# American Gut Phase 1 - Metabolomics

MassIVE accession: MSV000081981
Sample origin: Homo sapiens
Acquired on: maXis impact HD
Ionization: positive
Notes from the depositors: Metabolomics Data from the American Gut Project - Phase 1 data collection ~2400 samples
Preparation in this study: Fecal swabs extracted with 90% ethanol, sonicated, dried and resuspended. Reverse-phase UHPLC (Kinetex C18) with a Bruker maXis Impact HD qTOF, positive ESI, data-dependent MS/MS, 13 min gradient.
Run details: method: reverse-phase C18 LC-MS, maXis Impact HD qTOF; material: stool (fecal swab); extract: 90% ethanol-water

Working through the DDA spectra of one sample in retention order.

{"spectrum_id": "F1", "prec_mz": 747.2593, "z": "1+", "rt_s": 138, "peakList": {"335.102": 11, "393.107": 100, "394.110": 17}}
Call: Level 4: C28H48N2O19P+.

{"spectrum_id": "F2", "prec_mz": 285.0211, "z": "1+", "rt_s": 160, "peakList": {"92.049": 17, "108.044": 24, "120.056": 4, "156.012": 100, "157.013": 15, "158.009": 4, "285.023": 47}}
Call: Fragments: 156.012 C6H6NO2S+, 108.044 C6H6NO+, 92.049 C6H6N+. The ion is C10H10ClN4O2S+.

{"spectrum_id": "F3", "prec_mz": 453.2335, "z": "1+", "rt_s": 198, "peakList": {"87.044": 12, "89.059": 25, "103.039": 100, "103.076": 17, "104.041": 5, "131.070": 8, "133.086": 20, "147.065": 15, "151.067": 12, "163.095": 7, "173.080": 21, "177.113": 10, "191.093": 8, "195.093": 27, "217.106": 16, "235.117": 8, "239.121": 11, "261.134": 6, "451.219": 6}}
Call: Fragment formulas: 173.080 C8H13O4+, 103.076 C5H11O2+, 103.039 C4H7O3+, 89.059 C4H9O2+. The ion is C20H37O11+.

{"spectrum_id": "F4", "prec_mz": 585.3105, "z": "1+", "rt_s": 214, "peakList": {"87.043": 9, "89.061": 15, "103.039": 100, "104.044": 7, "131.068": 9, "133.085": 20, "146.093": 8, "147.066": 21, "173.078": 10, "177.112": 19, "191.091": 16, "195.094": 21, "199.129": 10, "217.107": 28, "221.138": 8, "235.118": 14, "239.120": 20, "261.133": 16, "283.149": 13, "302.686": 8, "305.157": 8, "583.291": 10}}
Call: Fragments: 217.107 C10H17O5+, 103.039 C4H7O3+. The ion is C26H49O14+.

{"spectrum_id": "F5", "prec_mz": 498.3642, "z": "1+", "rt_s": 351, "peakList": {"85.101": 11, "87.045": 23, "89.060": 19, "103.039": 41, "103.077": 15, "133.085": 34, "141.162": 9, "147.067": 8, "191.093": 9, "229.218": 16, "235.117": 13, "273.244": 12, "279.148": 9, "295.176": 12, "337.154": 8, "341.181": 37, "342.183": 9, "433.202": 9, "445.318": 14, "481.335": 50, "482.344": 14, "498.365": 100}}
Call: Assigned ions: 481.335 C24H49O9+, 103.039 C4H7O3+. The ion is C24H52NO9+.

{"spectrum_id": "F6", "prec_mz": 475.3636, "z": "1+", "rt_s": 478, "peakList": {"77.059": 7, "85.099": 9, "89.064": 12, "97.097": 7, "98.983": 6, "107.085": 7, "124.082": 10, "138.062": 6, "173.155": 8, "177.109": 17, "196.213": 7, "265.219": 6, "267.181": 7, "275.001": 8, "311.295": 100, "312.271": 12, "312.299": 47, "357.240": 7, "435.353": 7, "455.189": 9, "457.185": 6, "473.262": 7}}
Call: Peaks explained: 311.295 C20H39O2+, 107.085 C8H11+, 77.059 C3H9O2+. The ion is C26H51O7+.
